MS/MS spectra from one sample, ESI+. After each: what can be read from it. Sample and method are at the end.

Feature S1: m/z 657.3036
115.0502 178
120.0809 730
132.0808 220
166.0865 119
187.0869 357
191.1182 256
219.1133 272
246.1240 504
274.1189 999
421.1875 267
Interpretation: Fragments: 421.1875 C23H25N4O4+, 274.1189 C14H16N3O3+, 246.1240 C13H16N3O2+, 219.1133 C12H15N2O2+, 187.0869 C11H11N2O+, 120.0809 C8H10N+. Ion C35H41N6O7+, likely [M+H]+ of C35H40N6O7; structure open. Confidence 1.00. Eluted at 5.8 min.
Chance of each structure for C35H40N6O7 [M+H]+: CC(NC(=O)C(Cc1ccccc1)NC(=O)C(Cc1c[nH]c2ccccc12)NC(=O)C(N)CO)C(=O)NC(Cc1ccccc1)C(=O)O (in silico): 0.20 | none of these: 0.80

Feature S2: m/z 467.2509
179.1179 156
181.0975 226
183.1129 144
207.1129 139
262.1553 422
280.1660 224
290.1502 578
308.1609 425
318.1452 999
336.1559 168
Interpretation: Fragment formulas: 318.1452 C16H20N3O4+, 308.1609 C15H22N3O4+, 290.1502 C15H20N3O3+. Ion formula C22H35N4O7+; adduct and structure open. Confidence 0.94. Eluted at 5.9 min.

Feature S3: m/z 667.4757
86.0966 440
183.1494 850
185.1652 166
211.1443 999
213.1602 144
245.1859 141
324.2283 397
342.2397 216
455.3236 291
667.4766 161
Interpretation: Fragments: 455.3236 C23H43N4O5+, 342.2397 C17H32N3O4+, 324.2283 C17H30N3O3+, 211.1443 C11H19N2O2+, 183.1494 C10H19N2O+, 86.0966 C5H12N+. Ion C34H63N6O7+, likely [M+H]+ of C34H62N6O7; structure open. Confidence 0.99. Eluted at 5.9 min.

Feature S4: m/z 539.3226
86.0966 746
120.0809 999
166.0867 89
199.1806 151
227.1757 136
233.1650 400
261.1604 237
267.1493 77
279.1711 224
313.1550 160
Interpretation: Assigned ions: 261.1604 C15H21N2O2+, 233.1650 C14H21N2O+, 120.0809 C8H10N+, 86.0966 C5H12N+. Ion C30H43N4O5+, likely [M+H]+ of C30H42N4O5; structure open. Confidence 0.96. Eluted at 5.9 min.

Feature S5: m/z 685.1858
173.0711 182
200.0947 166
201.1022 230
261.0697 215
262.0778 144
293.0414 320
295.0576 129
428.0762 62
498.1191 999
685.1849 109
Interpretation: Unassigned. Eluted at 5.9 min.

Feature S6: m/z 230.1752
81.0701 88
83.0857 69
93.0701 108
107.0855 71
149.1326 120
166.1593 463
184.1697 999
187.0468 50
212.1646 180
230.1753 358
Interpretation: Peaks explained: 212.1646 C12H22NO2+, 184.1697 C11H22NO+, 166.1593 C11H20N+. Ion formula C12H24NO3+; adduct and structure open. Confidence 1.00. Eluted at 5.9 min.

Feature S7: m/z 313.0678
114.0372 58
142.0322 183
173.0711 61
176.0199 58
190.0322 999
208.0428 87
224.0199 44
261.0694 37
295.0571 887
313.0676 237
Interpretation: Assigned ions: 295.0571 C13H15N2O2S2+, 208.0428 C10H10NO2S+, 190.0322 C10H8NOS+, 176.0199 C6H10NOS2+, 173.0711 C10H9N2O+, 142.0322 C6H8NOS+. Ion C13H17N2O3S2+, likely [M+H]+ of C13H16N2O3S2; structure open. Confidence 0.99. Eluted at 5.9 min.
Chance of each structure for C13H16N2O3S2 [M+H]+: Oc1ccccc1C1=NC(C2NC(C(O)O)CS2)CS1 (in silico): 0.18 | none of these: 0.82

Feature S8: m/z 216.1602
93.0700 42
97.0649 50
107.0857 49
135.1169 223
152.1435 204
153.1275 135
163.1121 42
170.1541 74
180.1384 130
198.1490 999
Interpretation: Assigned ions: 198.1490 C11H20NO2+, 152.1435 C10H18N+, 135.1169 C10H15+. Ion C11H22NO3+, likely [M+H]+ of C11H21NO3; structure open. Confidence 1.00. Eluted at 6.0 min.
Chance of each structure for C11H21NO3 [M+H]+: 11-amino-11-oxoundecanoic acid, NC(=O)CCCCCCCCCC(=O)O (in silico): 0.19 | 11-amino-2-oxoundecanoic acid, NCCCCCCCCCC(=O)C(=O)O: 0.03 | none of these: 0.78

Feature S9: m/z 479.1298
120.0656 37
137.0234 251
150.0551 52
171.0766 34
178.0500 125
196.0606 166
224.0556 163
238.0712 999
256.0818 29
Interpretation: Main product ions: 238.0712 C11H12NO5+, 196.0606 C9H10NO4+, 137.0234 C7H5O3+. Ion formula C21H23N2O11+; adduct and structure open. Confidence 1.00. Eluted at 6.0 min.

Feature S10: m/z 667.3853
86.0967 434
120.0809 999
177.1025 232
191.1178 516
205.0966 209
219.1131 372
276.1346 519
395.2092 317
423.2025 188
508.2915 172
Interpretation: Fragment formulas: 276.1346 C14H18N3O3+, 191.1178 C11H15N2O+, 120.0809 C8H10N+, 86.0967 C5H12N+. Ion C35H51N6O7+, likely [M+H]+ of C35H50N6O7; structure open. Confidence 0.95. Eluted at 6.0 min.

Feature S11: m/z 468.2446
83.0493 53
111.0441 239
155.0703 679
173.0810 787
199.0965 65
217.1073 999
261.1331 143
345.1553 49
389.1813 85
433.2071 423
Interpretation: Fragments: 217.1073 C10H17O5+, 173.0810 C8H13O4+. Ion C20H38NO11+, likely [M+NH4]+ of C20H34O11; structure open. Class: Carboxylic acids and derivatives. Confidence 0.97. Eluted at 6.0 min.
Chance of each structure for C20H34O11 [M+NH4]+: O=C(O)CCCCC(=O)OCCOCCOCCOCCOC(=O)CCCCC(=O)O: 0.07 | O=C(CCCCC(=O)OCCOCCOC(=O)CCCCC(=O)OCCO)OCCO (in silico): 0.05 | none of these: 0.88

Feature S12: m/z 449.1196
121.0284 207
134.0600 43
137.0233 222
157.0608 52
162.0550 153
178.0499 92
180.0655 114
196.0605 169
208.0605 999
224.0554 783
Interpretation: Fragments: 224.0554 C10H10NO5+, 208.0605 C10H10NO4+. Ion C20H21N2O10+, likely [M+H]+ of C20H20N2O10; structure open. Confidence 0.98. Eluted at 6.0 min.

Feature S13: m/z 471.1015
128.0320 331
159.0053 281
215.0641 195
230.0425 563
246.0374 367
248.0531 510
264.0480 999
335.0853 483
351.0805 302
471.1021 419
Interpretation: Fragment formulas: 335.0853 C13H16N2NaO7+, 264.0480 C10H11NNaO6+, 248.0531 C10H11NNaO5+, 246.0374 C10H9NNaO5+, 230.0425 C10H9NNaO4+, 128.0320 C3H7NNaO3+. Ion C20H20N2NaO10+, likely [M+Na]+ of C20H20N2O10; structure open. Confidence 0.99. Eluted at 6.1 min.
Chance of each structure for C20H20N2O10 [M+Na]+: O=C(NC(CO)C(=O)OCC(NC(=O)c1cccc(O)c1O)C(=O)O)c1ccccc1O (in silico): 0.09 | O=C(NC(COC(=O)C(CO)NC(=O)c1cccc(O)c1O)C(=O)O)c1ccccc1O (in silico): 0.08 | none of these: 0.83

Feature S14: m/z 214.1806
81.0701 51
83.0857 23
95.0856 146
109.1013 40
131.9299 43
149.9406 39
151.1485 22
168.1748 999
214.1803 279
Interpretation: Fragments: 168.1748 C11H22N+, 95.0856 C7H11+. Ion formula C12H24NO2+; adduct and structure open. Class: Carboxylic acids and derivatives. Confidence 1.00. Eluted at 6.1 min.

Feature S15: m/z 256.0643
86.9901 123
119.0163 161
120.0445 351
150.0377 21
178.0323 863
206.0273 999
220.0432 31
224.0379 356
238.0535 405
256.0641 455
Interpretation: Main product ions: 206.0273 C10H8NO2S+, 178.0323 C9H8NOS+. Ion C11H14NO4S+, likely [M+H]+ of C11H13NO4S; structure open. Confidence 0.98. Eluted at 6.1 min.

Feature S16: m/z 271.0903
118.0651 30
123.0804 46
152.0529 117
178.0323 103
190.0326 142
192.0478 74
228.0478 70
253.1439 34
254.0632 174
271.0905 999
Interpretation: Fragment formulas: 254.0632 C15H12NOS+, 228.0478 C13H10NOS+, 192.0478 C10H10NOS+, 190.0326 C10H8NOS+, 178.0323 C9H8NOS+, 152.0529 C8H10NS+. Ion formula C15H15N2OS+; adduct and structure open. Confidence 0.98. Eluted at 6.1 min.

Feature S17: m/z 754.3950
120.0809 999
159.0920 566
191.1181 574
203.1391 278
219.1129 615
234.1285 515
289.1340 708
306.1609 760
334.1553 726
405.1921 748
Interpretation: Assigned ions: 306.1609 C19H20N3O+, 120.0809 C8H10N+. Ion C41H52N7O7+, likely [M+H]+ of C41H51N7O7; structure open. Class: Polypeptides. Confidence 0.99. Eluted at 6.1 min.

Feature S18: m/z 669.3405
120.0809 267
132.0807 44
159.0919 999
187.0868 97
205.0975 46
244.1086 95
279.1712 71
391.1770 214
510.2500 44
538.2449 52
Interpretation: Fragment formulas: 391.1770 C22H23N4O3+, 159.0919 C10H11N2+, 120.0809 C8H10N+. Ion C37H45N6O6+, likely [M+H]+ of C37H44N6O6; structure open. Confidence 1.00. Eluted at 6.1 min.

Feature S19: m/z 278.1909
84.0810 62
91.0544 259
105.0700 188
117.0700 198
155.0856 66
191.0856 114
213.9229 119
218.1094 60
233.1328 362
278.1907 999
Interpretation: Fragments: 233.1328 C18H17+, 117.0700 C9H9+, 91.0544 C7H7+. [M+H]+ of Amitriptyline (C20H23N); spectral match. CN(C)CCC=C1c2ccccc2CCc2ccccc21. Eluted at 6.1 min.

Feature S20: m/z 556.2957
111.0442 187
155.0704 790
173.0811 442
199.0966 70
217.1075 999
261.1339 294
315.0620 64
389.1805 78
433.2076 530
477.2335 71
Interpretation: Peaks explained: 217.1075 C10H17O5+, 173.0811 C8H13O4+, 155.0704 C8H11O3+. Ion C24H46NO13+, likely [M+NH4]+ of C24H42O13; structure open. Confidence 0.97. Eluted at 6.1 min.
Chance of each structure for C24H42O13 [M+NH4]+: O=C(CCCCC(=O)OCCOCCOC(=O)CCCCC(=O)OCCOCCO)OCCOCCO (in silico): 0.18 | none of these: 0.82

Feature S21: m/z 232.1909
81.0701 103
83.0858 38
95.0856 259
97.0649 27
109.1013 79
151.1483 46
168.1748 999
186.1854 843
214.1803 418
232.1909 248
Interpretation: Peaks explained: 214.1803 C12H24NO2+, 186.1854 C11H24NO+, 168.1748 C11H22N+. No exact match. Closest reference: 2-amino-3-hydroxynonanoic acid, CCCCCCC(O)C(N)C(=O)O ([M+H]+ 190.1438), shifted by +42.0470 (+C3H6). That gives C12H25NO3 ([M+H]+). The scaffold is a hypothesis. Eluted at 6.1 min.

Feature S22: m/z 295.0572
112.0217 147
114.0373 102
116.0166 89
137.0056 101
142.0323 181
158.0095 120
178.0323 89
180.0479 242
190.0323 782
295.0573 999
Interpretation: Main product ions: 190.0323 C10H8NOS+, 180.0479 C9H10NOS+, 142.0323 C6H8NOS+. Ion C13H15N2O2S2+, likely [M+H]+ of C13H14N2O2S2; structure open. Confidence 0.92. Eluted at 6.2 min.
Chance of each structure for C13H14N2O2S2 [M+H]+: O=CC1CSC(C2CSC(c3ccccc3O)=N2)N1 (in silico): 0.20 | none of these: 0.80

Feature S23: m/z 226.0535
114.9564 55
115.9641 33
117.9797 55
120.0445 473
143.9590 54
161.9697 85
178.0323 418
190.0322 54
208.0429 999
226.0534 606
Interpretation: Fragments: 208.0429 C10H10NO2S+, 190.0322 C10H8NOS+, 178.0323 C9H8NOS+, 120.0445 C7H6NO+. Ion C10H12NO3S+, likely [M+H]+ of C10H11NO3S; structure open. Confidence 0.95. Eluted at 6.2 min.
Chance of each structure for C10H11NO3S [M+H]+: OCC1N=C(c2ccccc2O)SC1O (in silico): 0.05 | Oc1ccccc1C1=NC(C(O)O)CS1 (in silico): 0.04 | OCC1(O)CSC(c2ccccc2O)=N1 (in silico): 0.03 | none of these: 0.88

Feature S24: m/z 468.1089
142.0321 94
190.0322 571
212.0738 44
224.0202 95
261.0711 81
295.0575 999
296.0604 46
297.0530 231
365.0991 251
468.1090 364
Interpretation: Assigned ions: 365.0991 C17H21N2O3S2+, 297.0530 C16H13N2S2+, 295.0575 C13H15N2O2S2+, 224.0202 C10H10NOS2+, 190.0322 C10H8NOS+, 142.0321 C6H8NOS+. Ion C20H26N3O4S3+, likely [M+H]+ of C20H25N3O4S3; structure open. Confidence 0.91. Eluted at 6.3 min.
Chance of each structure for C20H25N3O4S3 [M+H]+: CC(C)(C1=NC(C(=O)O)CS1)C(O)C1CSC(C2CSC(c3ccccc3O)=N2)N1 (in silico): 0.13 | CC(C1=NC(C)(C(=O)O)CS1)C(O)C1CSC(C2CSC(c3ccccc3O)=N2)N1 (in silico): 0.06 | COC(=O)C1(C)CSC(CC(O)C2CSC(C3CSC(c4ccccc4O)=N3)N2)=N1 (in silico): 0.04 | none of these: 0.77

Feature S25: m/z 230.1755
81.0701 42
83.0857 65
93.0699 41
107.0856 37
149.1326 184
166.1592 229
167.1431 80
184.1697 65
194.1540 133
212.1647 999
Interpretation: Assigned ions: 212.1647 C12H22NO2+, 194.1540 C12H20NO+, 184.1697 C11H22NO+, 167.1431 C11H19O+, 166.1592 C11H20N+, 149.1326 C11H17+. Ion C12H24NO3+, likely [M+H]+ of C12H23NO3; structure open. Class: Fatty Acyls. Confidence 0.98. Eluted at 6.4 min.
Chance of each structure for C12H23NO3 [M+H]+: 12-amino-12-oxododecanoic acid, NC(=O)CCCCCCCCCCC(=O)O (in silico): 0.21 | none of these: 0.79

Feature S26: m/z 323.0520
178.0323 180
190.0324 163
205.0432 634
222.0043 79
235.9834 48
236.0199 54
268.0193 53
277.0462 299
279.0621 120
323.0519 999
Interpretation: Fragments: 279.0621 C13H15N2OS2+, 277.0462 C13H13N2OS2+, 222.0043 C10H8NOS2+, 205.0432 C10H9N2OS+, 190.0324 C10H8NOS+, 178.0323 C9H8NOS+. Ion C14H15N2O3S2+, likely [M+H]+ of C14H14N2O3S2; structure open. Confidence 0.98. Eluted at 6.4 min.
Chance of each structure for C14H14N2O3S2 [M+H]+: CC1(C(=O)O)CSC(c2csc(-c3ccccc3O)n2)N1 (in silico): 0.13 | none of these: 0.87

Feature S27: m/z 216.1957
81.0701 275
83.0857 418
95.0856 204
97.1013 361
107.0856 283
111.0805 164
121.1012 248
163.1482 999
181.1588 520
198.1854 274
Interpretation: Fragment formulas: 181.1588 C12H21O+, 163.1482 C12H19+, 97.1013 C7H13+, 83.0857 C6H11+. Ion formula C12H26NO2+; adduct and structure open. Confidence 1.00. Eluted at 6.5 min.

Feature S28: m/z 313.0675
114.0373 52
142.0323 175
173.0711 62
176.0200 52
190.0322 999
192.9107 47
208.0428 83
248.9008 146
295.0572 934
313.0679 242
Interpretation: Peaks explained: 295.0572 C13H15N2O2S2+, 190.0322 C10H8NOS+. Ion C13H17N2O3S2+, likely [M+H]+ of C13H16N2O3S2; structure open. Confidence 0.99. Eluted at 6.5 min.
Chance of each structure for C13H16N2O3S2 [M+H]+: Oc1ccccc1C1=NC(C2NC(C(O)O)CS2)CS1 (in silico): 0.18 | none of these: 0.82

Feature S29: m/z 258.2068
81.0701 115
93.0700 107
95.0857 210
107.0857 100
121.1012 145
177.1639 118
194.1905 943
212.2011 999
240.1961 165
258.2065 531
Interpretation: Peaks explained: 212.2011 C13H26NO+, 194.1905 C13H24N+. Ion C14H28NO3+, likely [M+H]+ of C14H27NO3; structure open. Confidence 0.96. Eluted at 6.5 min.
Chance of each structure for C14H27NO3 [M+H]+: 2-amino-3-oxotetradecanoic acid, CCCCCCCCCCCC(=O)C(N)C(=O)O: 0.13 | none of these: 0.87

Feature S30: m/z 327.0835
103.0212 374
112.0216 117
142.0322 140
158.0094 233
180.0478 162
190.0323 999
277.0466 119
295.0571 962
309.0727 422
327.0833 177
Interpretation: Fragments: 309.0727 C14H17N2O2S2+, 295.0571 C13H15N2O2S2+, 190.0323 C10H8NOS+, 180.0478 C9H10NOS+, 158.0094 C6H8NS2+, 103.0212 C4H7OS+. Ion C14H19N2O3S2+, likely [M+H]+ of C14H18N2O3S2; structure open. Confidence 1.00. Eluted at 6.5 min.
Chance of each structure for C14H18N2O3S2 [M+H]+: COC(O)C1CSC(C2CSC(c3ccccc3O)=N2)N1 (in silico): 0.20 | none of these: 0.80

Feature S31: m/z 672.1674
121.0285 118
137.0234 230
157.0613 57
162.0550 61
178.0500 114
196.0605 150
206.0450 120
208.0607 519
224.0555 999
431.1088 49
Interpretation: Fragments: 224.0555 C10H10NO5+, 208.0607 C10H10NO4+. Ion C30H30N3O15+, likely [M+H]+ of C30H29N3O15; structure open. Confidence 0.96. Eluted at 6.5 min.
Chance of each structure for C30H29N3O15 [M+H]+: O=C(NC1COC(=O)C(NC(=O)c2cccc(O)c2O)COC(=O)C(NC(O)c2cccc(O)c2O)COC1=O)c1cccc(O)c1O: 0.10 | O=C(NC(CO)C(=O)OCC(NC(=O)c1cccc(O)c1O)C(=O)OCC(NC(=O)c1cccc(O)c1O)C(=O)O)c1ccccc1O (in silico): 0.06 | O=C(NC(COC(=O)C(CO)NC(=O)c1cccc(O)c1O)C(=O)OCC(NC(=O)c1cccc(O)c1O)C(=O)O)c1ccccc1O (in silico): 0.04 | none of these: 0.80

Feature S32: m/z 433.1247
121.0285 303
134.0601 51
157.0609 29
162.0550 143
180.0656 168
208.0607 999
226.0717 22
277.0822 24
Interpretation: Assigned ions: 208.0607 C10H10NO4+, 121.0285 C7H5O2+. Ion C20H21N2O9+, likely [M+H]+ of C20H20N2O9; structure open. Confidence 0.97. Eluted at 6.6 min.
Chance of each structure for C20H20N2O9 [M+H]+: O=C(NC(COC(=O)C(CO)NC(=O)c1ccccc1O)C(=O)O)c1ccccc1O (in silico): 0.20 | none of these: 0.80

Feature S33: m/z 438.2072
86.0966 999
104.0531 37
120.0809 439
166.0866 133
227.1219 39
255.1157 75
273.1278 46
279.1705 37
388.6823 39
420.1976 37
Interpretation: Peaks explained: 166.0866 C9H12NO2+, 120.0809 C8H10N+, 86.0966 C5H12N+. Level 2: 2-[(2R)-2-[(2R)-2-formamido-4-(methylsulfanyl)butanamido]-4-methylpentanamido]-3-phenylpropanoic acid | C21H31N3O5S | [M+H]+ | CSCCC(NC=O)C(=O)NC(CC(C)C)C(=O)NC(Cc1ccccc1)C(=O)O A positional isomer or stereoisomer could give the same spectrum. Eluted at 6.6 min.

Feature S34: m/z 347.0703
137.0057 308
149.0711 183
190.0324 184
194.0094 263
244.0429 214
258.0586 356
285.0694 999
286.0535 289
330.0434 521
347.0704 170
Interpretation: Main product ions: 330.0434 C16H12NO5S+, 285.0694 C15H13N2O2S+, 258.0586 C14H12NO2S+, 137.0057 C7H5OS+. Ion formula C16H15N2O5S+; adduct and structure open. Confidence 0.98. Eluted at 6.7 min.

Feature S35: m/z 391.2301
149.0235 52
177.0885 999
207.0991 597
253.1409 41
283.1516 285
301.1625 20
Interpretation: Main product ions: 207.0991 C8H11N6O+, 177.0885 C7H9N6+. Level 2: Hexa(methoxymethyl)melamine | C15H30N6O6 | [M+H]+ | COCN(COC)c1nc(N(COC)COC)nc(N(COC)COC)n1. Eluted at 6.7 min.

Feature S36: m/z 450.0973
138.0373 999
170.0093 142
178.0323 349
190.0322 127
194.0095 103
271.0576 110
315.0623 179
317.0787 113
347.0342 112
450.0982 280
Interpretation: Ion formula C20H24N3O3S3+; adduct and structure open. Another ion of the same compound would help confirm this. Confidence 0.93. Eluted at 6.7 min.

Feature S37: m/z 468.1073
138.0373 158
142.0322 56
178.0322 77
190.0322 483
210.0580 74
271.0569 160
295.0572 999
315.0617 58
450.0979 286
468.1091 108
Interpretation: Main product ions: 450.0979 C20H24N3O3S3+, 295.0572 C13H15N2O2S2+, 190.0322 C10H8NOS+. Ion C20H26N3O4S3+, likely [M+H]+ of C20H25N3O4S3; structure open. Class: Carboxylic acids and derivatives. Confidence 0.96. Eluted at 6.7 min.

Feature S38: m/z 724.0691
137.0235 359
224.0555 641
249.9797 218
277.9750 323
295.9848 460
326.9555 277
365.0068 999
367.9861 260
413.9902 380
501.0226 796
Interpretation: No annotation. Eluted at 6.7 min.

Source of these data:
Sample origin: Escherichia coli
Acquired on: Q Exactive
Preparation in this study: Culture extracts and standards analysed by LC-MS on a Q Exactive, native mode or chelomics mode with post-column metal (Fe, Cu, Zn) addition.
Treatment: domoic acid
Method: chelomics
Material: culture extract
Strain: Nissle
Dataset: 01212021 Chelomics-versus-native-metabolomics benchmarking data
Accession: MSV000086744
